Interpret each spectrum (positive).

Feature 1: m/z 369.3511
strong (>30%): 369.351 [precursor]
medium (5-30%): 95.086 [C7H11+] 109.101 [C8H13+] 135.117 [C10H15+] 147.117 [C11H15+] 149.132 [C11H17+] 161.132 [C12H17+] 175.148 [C13H19+] 189.163 [C14H21+] 215.179 [C16H23+] 243.211 [C18H27+] 257.226 [C19H29+] 259.242 [C19H31+]
weak (<5%): 97.101 [C7H13+] 111.117 [C8H15+] 121.101 [C9H13+] 123.117 [C9H15+] 133.101 [C10H13+] 163.148 [C12H19+] 201.163 [C15H21+] 203.179 [C15H23+] 217.195 [C16H25+] 219.210 [C16H27+] 229.195 [C17H25+] 233.226 [C17H29+] 247.242 [C18H31+] 273.257 [C20H33+ (loss of C7H12)] 287.273 [C21H35+ (loss of C6H10)]
Call: Ion formula C27H45+; adduct and structure open. Likely class: Steroids and steroid derivatives. Confidence 1.00. Observed at 4394 s.

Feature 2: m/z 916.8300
strong (>30%): 601.519 [C39H69O4+] 603.534 [C39H71O4+] 617.550 [C40H73O4+] 619.566 [C40H75O4+]
medium (5-30%): 93.070 [C7H9+] 95.086 [C7H11+] 97.101 [C7H13+] 107.086 [C8H11+] 109.101 [C8H13+] 111.117 [C8H15+] 121.101 [C9H13+] 123.117 [C9H15+] 135.117 [C10H15+] 137.133 [C10H17+] 149.132 [C11H17+] 163.148 [C12H19+] 247.242 [C18H31+] 263.237 [C18H31O+] 265.253 [C18H33O+] 279.268 [C19H35O+] 339.290 [C21H39O3+] 615.534 [C40H71O4+] 629.549 [C41H73O4+]
weak (<5%): 151.148 165.163 245.226 261.257 589.519
Call: Lipid: TG 55:3 (C58H106O6, [M+NH4]+). Observed at 4293 s.

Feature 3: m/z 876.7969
strong (>30%): 577.517 [C37H69O4+] 603.533 [C39H71O4+]
medium (5-30%): 95.086 [C7H11+] 97.101 [C7H13+] 109.101 [C8H13+] 121.101 [C9H13+] 123.117 [C9H15+] 135.117 [C10H15+] 184.073 239.237 [C16H31O+] 247.242 [C18H31+] 265.252 [C18H33O+] 575.503 [C37H67O4+] 576.507 578.522 579.529
weak (<5%): 93.070 107.086 111.117 [C8H15+] 137.132 [C10H17+] 149.132 [C11H17+] 151.148 163.148 165.163 313.274 339.289 602.520 605.548
Call: [M+NH4]+ of TG 52:2, C55H102O6 (rule-based lipid annotation). Observed at 4385 s.

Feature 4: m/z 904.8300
strong (>30%): 603.533 [C39H71O4+] 605.549 [C39H73O4+]
medium (5-30%): 95.085 [C7H11+] 97.101 [C7H13+] 109.101 [C8H13+] 111.117 [C8H15+] 121.101 [C9H13+] 123.117 [C9H15+] 135.117 [C10H15+] 265.252 [C18H33O+] 267.268 [C18H35O+] 607.564 [C39H75O4+] 631.563 [C41H75O4+]
weak (<5%): 107.086 137.132 [C10H17+] 149.132 [C11H17+] 151.148 163.148 165.163 247.242 [C18H31+] 263.237 339.289 341.304 [C21H41O3+] 575.502 577.517 [C37H69O4+]
Call: Level 3: TG 54:2 | C57H106O6 | [M+NH4]+. Observed at 4320 s.

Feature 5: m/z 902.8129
strong (>30%): 603.534 [C39H71O4+]
medium (5-30%): 95.086 [C7H11+] 97.101 [C7H13+] 109.101 [C8H13+] 121.101 [C9H13+] 123.117 [C9H15+] 135.117 [C10H15+] 247.242 [C18H31+] 265.253 [C18H33O+] 601.519 [C39H69O4+] 605.549 [C39H73O4+]
weak (<5%): 93.070 107.086 111.117 [C8H15+] 137.132 149.132 [C11H17+] 163.148 263.237 339.289 [C21H39O3+] 602.520 604.536
Call: Level 3: TG 54:3 | C57H104O6 | [M+NH4]+. Only the total of carbons and double bonds is known. Observed at 4447 s.

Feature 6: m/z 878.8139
strong (>30%): 577.518 [C37H69O4+] 579.533 [C37H71O4+] 605.549 [C39H73O4+]
medium (5-30%): 95.086 [C7H11+] 97.101 [C7H13+] 109.101 [C8H13+] 111.117 [C8H15+] 121.101 [C9H13+] 123.117 [C9H15+] 135.117 [C10H15+] 137.132 [C10H17+] 184.073 239.237 [C16H31O+] 265.252 [C18H33O+] 267.268 [C18H35O+]
weak (<5%): 93.070 125.133 149.132 [C11H17+] 151.148 165.163 247.241 [C18H31+] 313.273 341.304 607.567
Call: Lipid: TG 52:1 (C55H104O6, [M+NH4]+). Observed at 4317 s.

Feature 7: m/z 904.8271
strong (>30%): 603.533 [C39H71O4+] 604.537 605.547
medium (5-30%): 95.086 [C7H11+] 97.101 [C7H13+] 109.101 [C8H13+] 111.117 [C8H15+] 121.101 [C9H13+] 123.117 [C9H15+] 135.117 [C10H15+] 184.073 247.242 [C18H31+] 265.252 [C18H33O+] 577.516 607.559
weak (<5%): 93.070 137.132 149.132 [C11H17+] 151.148 163.148 165.164 266.256 267.270 339.289 [C21H39O3+] 341.303 602.520 606.552 631.562
Call: [M+NH4]+ of TG 54:2, C57H106O6 (rule-based lipid annotation). Observed at 4410 s.

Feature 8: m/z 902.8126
strong (>30%): 95.086 [C7H11+] 97.101 [C7H13+] 109.101 [C8H13+] 121.101 [C9H13+] 135.117 [C10H15+] 265.252 [C18H33O+] 603.533 [C39H71O4+]
medium (5-30%): 91.054 [C7H7+] 93.070 [C7H9+] 96.089 107.086 [C8H11+] 111.081 [C7H11O+] 111.117 [C8H15+] 123.117 [C9H15+] 137.132 [C10H17+] 149.132 [C11H17+] 151.148 [C11H19+] 153.127 [C10H17O+] 163.148 [C12H19+] 165.164 [C12H21+] 177.164 [C13H21+] 184.073 247.242 [C18H31+] 263.236 [C18H31O+] 339.290 [C21H39O3+] 601.520 [C39H69O4+] 602.521 605.548 [C39H73O4+]
Call: Level 3: TG 54:3 | C57H104O6 | [M+NH4]+. Observed at 4386 s.

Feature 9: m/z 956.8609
strong (>30%): 95.086 [C7H11+] 315.268 [C22H35O+] 607.565 [C39H75O4+] 655.566 [C43H75O4+]
medium (5-30%): 91.054 [C7H7+] 93.070 [C7H9+] 97.101 [C7H13+] 105.070 [C8H9+] 109.101 [C8H13+] 119.085 [C9H11+] 121.101 [C9H13+] 123.117 [C9H15+] 131.086 [C10H11+] 133.101 [C10H13+] 135.117 [C10H15+] 137.132 [C10H17+] 145.102 [C11H13+] 147.116 [C11H15+] 175.148 [C13H19+] 203.179 [C15H23+] 217.194 [C16H25+] 267.268 [C18H35O+] 297.258 [C22H33+] 341.306 [C21H41O3+] 605.554 627.532 [C41H71O4+] 657.575 683.592
Call: triacylglycerol; TG 58:4; C61H110O6; [M+NH4]+. Sum composition; the individual chains are not resolved. Observed at 4329 s.

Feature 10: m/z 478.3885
strong (>30%): 100.112 [C6H14N+]
medium (5-30%): 95.085 [C7H11+] 97.065 [C6H9O+] 99.045 [C5H7O2+] 109.064 [C7H9O+] 109.101 [C8H13+] 111.117 [C8H15+] 113.059 [C6H9O2+] 115.075 [C6H11O2+] 123.081 [C8H11O+] 142.122 [C8H16NO+] 169.086 [C9H13O3+] 419.855
weak (<5%): 211.922 438.109 465.925
Call: Level 4: C29H52NO4+. Observed at 4457 s.

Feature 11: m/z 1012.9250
strong (>30%): 95.086 [C7H11+] 109.101 [C8H13+] 601.518 [C39H69O4+] 603.535 [C39H71O4+] 629.550 [C41H73O4+] 713.643 [C47H85O4+] 715.660 [C47H87O4+]
medium (5-30%): 91.054 [C7H7+] 93.070 [C7H9+] 97.101 [C7H13+] 107.085 [C8H11+] 111.117 [C8H15+] 119.085 [C9H11+] 121.101 [C9H13+] 123.117 [C9H15+] 135.117 [C10H15+] 137.132 [C10H17+] 149.132 [C11H17+] 163.148 [C12H19+] 247.241 [C18H31+] 263.237 [C18H31O+] 265.252 [C18H33O+] 349.345 377.378 [C26H49O+] 631.565 [C41H75O4+] 685.612 [C45H81O4+] 687.626 [C45H83O4+] 711.629 [C47H83O4+]
Call: [M+NH4]+ of TG 62:4, C65H118O6 (rule-based lipid annotation). Observed at 4380 s.

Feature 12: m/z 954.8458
strong (>30%): 95.085 [C7H11+] 203.179 [C15H23+] 315.268 [C22H35O+] 605.549 [C39H73O4+] 653.549 [C43H73O4+] 655.564 [C43H75O4+]
medium (5-30%): 91.054 [C7H7+] 93.070 [C7H9+] 97.101 [C7H13+] 105.070 [C8H9+] 107.086 [C8H11+] 109.101 [C8H13+] 117.070 [C9H9+] 119.085 [C9H11+] 121.101 [C9H13+] 123.117 [C9H15+] 131.085 [C10H11+] 133.101 [C10H13+] 135.117 [C10H15+] 145.101 [C11H13+] 147.116 [C11H15+] 189.163 [C14H21+] 217.194 [C16H25+] 265.253 [C18H33O+] 267.267 [C18H35O+] 297.257 [C22H33+] 339.291 [C21H39O3+] 341.303
Call: [M+NH4]+ of TG 58:5, C61H108O6 (rule-based lipid annotation). Only the total of carbons and double bonds is known. Observed at 4287 s.

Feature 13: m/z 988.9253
strong (>30%): 603.533 [C39H71O4+] 605.550 [C39H73O4+] 687.627 [C45H83O4+] 689.643 [C45H85O4+]
medium (5-30%): 95.086 [C7H11+] 97.101 [C7H13+] 109.101 [C8H13+] 111.117 [C8H15+] 121.101 [C9H13+] 123.117 [C9H15+] 135.117 [C10H15+] 265.252 [C18H33O+] 349.348 [C24H45O+] 577.518 [C37H69O4+] 661.612 [C43H81O4+] 715.660 [C47H87O4+]
weak (<5%): 93.070 125.133 137.132 149.133 [C11H17+] 163.148 239.237 247.244 337.899 339.283 631.565 675.615 914.117
Call: triacylglycerol; TG 60:2; C63H118O6; [M+NH4]+. Only the total of carbons and double bonds is known. Observed at 4406 s.

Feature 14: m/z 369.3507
strong (>30%): 369.351 [precursor]
medium (5-30%): 95.086 [C7H11+] 109.101 [C8H13+] 123.117 [C9H15+] 135.117 [C10H15+] 147.117 [C11H15+] 149.132 [C11H17+] 161.132 [C12H17+] 175.148 [C13H19+] 203.179 [C15H23+] 215.179 [C16H23+] 233.226 [C17H29+] 243.211 [C18H27+] 259.242 [C19H31+] 287.273 [C21H35+ (loss of C6H10)]
weak (<5%): 111.117 [C8H15+] 121.101 [C9H13+] 133.101 [C10H13+] 163.148 [C12H19+] 189.163 [C14H21+] 201.163 [C15H21+] 205.195 [C15H25+] 217.195 [C16H25+] 219.211 [C16H27+] 229.195 [C17H25+] 247.242 [C18H31+] 257.226 [C19H29+] 273.257 [C20H33+ (loss of C7H12)]
Call: Ion formula C27H45+; adduct and structure open. Likely class: Steroids and steroid derivatives. Confidence 1.00. Observed at 4332 s.

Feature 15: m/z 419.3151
strong (>30%): 149.023 [C8H5O3+]
medium (5-30%): 100.112 123.081 [C8H11O+] 361.016
weak (<5%): 94.970 95.086 109.101 [C8H13+] 113.069 116.883 168.917 216.160 249.720 274.703 361.130 369.350 401.244
Call: Ion C26H43O4+, likely [M+H]+ of C26H42O4; structure open. Likely class: Benzene and substituted derivatives. Confidence 0.95. Observed at 4395 s.
Ranked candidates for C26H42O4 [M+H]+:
- Diisononyl phthalate, CC(C)CCCCCCOC(=O)c1ccccc1C(=O)OCCCCCCC(C)C: 30%
- Octyl decyl phthalate, CCCCCCCCCCOC(=O)c1ccccc1C(=O)OCCCCCCCC: 4%
- Dinonyl phthalate, CCCCCCCCCOC(=O)c1ccccc1C(=O)OCCCCCCCCC: 3%
- other: 63%

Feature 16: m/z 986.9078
strong (>30%): 603.533 [C39H71O4+] 687.627 [C45H83O4+]
medium (5-30%): 95.085 [C7H11+] 97.101 [C7H13+] 109.101 [C8H13+] 111.117 [C8H15+] 121.101 [C9H13+] 123.116 [C9H15+] 135.116 [C10H15+] 149.132 [C11H17+] 265.252 [C18H33O+] 349.346 [C24H45O+] 605.549 [C39H73O4+] 659.592 685.610 [C45H81O4+]
weak (<5%): 93.070 107.086 137.133 151.148 165.163 247.242 [C18H31+] 339.289 577.516 631.562 661.619 689.648 713.638
Call: triacylglycerol; TG 60:3; C63H116O6; [M+NH4]+. Observed at 4370 s.

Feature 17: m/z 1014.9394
strong (>30%): 603.534 [C39H71O4+] 715.659 [C47H87O4+]
medium (5-30%): 93.070 [C7H9+] 95.086 [C7H11+] 97.101 [C7H13+] 109.101 [C8H13+] 111.117 [C8H15+] 121.101 [C9H13+] 123.117 [C9H15+] 135.117 [C10H15+] 149.132 [C11H17+] 265.252 [C18H33O+] 377.378 [C26H49O+] 605.547 629.543 631.566 [C41H75O4+] 687.628 [C45H83O4+] 713.641 [C47H85O4+] 717.674 [C47H89O4+]
weak (<5%): 137.133 163.148 [C12H19+] 247.240 293.284 339.289 [C21H39O3+] 349.342 359.367 601.517 689.646 [C45H85O4+]
Call: Level 3: TG 62:3 | C65H120O6 | [M+NH4]+. Observed at 4408 s.

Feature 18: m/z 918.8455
strong (>30%): 604.535 619.562 620.569
medium (5-30%): 95.086 [C7H11+] 97.101 [C7H13+] 109.101 [C8H13+] 121.101 [C9H13+] 123.116 [C9H15+] 124.118 135.116 [C10H15+] 137.132 [C10H17+] 184.071 265.252 [C18H33O+] 266.256 311.238 [C22H31O+] 321.275 324.082 354.229 [C19H32NO5+] 384.756 403.378 [C24H51O4+] 603.534 [C39H71O4+] 605.544 606.549 617.547 618.551 623.199 695.752 757.700
Call: Lipid: TG 55:2 (C58H108O6, [M+NH4]+). Sum composition; the individual chains are not resolved. Observed at 4318 s.

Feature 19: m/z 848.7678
strong (>30%): 549.487 [C35H65O4+] 551.502 [C35H67O4+] 575.502 [C37H67O4+]
medium (5-30%): 95.085 [C7H11+] 97.101 [C7H13+] 109.101 [C8H13+] 111.117 [C8H15+] 121.101 [C9H13+] 123.117 [C9H15+] 135.117 [C10H15+] 137.132 [C10H17+] 184.073 239.237 [C16H31O+] 263.236 [C18H31O+] 265.253 [C18H33O+] 313.274 [C19H37O3+] 577.517 [C37H69O4+] 603.532 [C39H71O4+]
weak (<5%): 93.070 100.112 107.086 149.132 [C11H17+] 151.148 163.148 175.147 237.220 [C16H29O+] 247.242 547.472
Call: Level 3: TG 50:2 | C53H98O6 | [M+NH4]+. Only the total of carbons and double bonds is known. Observed at 4416 s.

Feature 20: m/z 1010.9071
strong (>30%): 95.086 [C7H11+] 97.101 [C7H13+] 109.101 [C8H13+] 121.101 [C9H13+] 123.117 [C9H15+] 135.117 [C10H15+] 601.518 [C39H69O4+] 627.532 [C41H71O4+] 687.630 [C45H83O4+] 711.628 [C47H83O4+] 713.644 [C47H85O4+]
medium (5-30%): 93.070 [C7H9+] 105.070 [C8H9+] 107.086 [C8H11+] 111.117 [C8H15+] 119.086 [C9H11+] 137.132 [C10H17+] 149.133 [C11H17+] 163.148 [C12H19+] 175.148 [C13H19+] 263.237 [C18H31O+] 265.253 [C18H33O+] 349.346 [C24H45O+] 599.502 [C39H67O4+] 605.549 [C39H73O4+] 629.547 [C41H73O4+] 685.613 [C45H81O4+] 709.612 [C47H81O4+]
Call: Lipid: TG 62:5 (C65H116O6, [M+NH4]+). Observed at 4350 s.

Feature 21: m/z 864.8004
strong (>30%): 565.518 [C36H69O4+] 577.518 [C37H69O4+] 591.534 [C38H71O4+]
medium (5-30%): 95.086 [C7H11+] 97.101 [C7H13+] 109.101 [C8H13+] 111.117 [C8H15+] 121.101 [C9H13+] 123.117 [C9H15+] 135.117 [C10H15+] 137.132 [C10H17+] 239.237 [C16H31O+] 247.242 [C18H31+] 265.252 [C18H33O+] 551.502 [C35H67O4+] 563.503 [C36H67O4+] 605.550 [C39H73O4+]
weak (<5%): 125.132 149.132 151.148 165.164 235.241 253.252 313.274 327.289 549.487 579.532 619.564
Call: Lipid: TG 51:1 (C54H102O6, [M+NH4]+). Observed at 4271 s.

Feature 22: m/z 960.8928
strong (>30%): 577.518 [C37H69O4+] 605.550 [C39H73O4+] 659.597 [C43H79O4+] 661.612 [C43H81O4+] 687.628 [C45H83O4+]
medium (5-30%): 95.086 [C7H11+] 97.101 [C7H13+] 109.101 [C8H13+] 111.117 [C8H15+] 121.101 [C9H13+] 123.117 [C9H15+] 135.117 [C10H15+] 137.132 [C10H17+] 239.237 [C16H31O+] 247.243 [C18H31+] 265.252 [C18H33O+] 321.315 [C22H41O+] 349.345 [C24H45O+] 603.534 [C39H71O4+] 633.580 [C41H77O4+]
weak (<5%): 104.142 140.013 149.132 [C11H17+] 313.267 321.074 423.386 631.567 [C41H75O4+] 948.329
Call: Lipid: TG 58:2 (C61H114O6, [M+NH4]+). Only the total of carbons and double bonds is known. Observed at 4369 s.

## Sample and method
Species: Mus musculus
Instrument: LTQ Orbitrap Velos Pro
Material: lung
Time: 7 days
Method: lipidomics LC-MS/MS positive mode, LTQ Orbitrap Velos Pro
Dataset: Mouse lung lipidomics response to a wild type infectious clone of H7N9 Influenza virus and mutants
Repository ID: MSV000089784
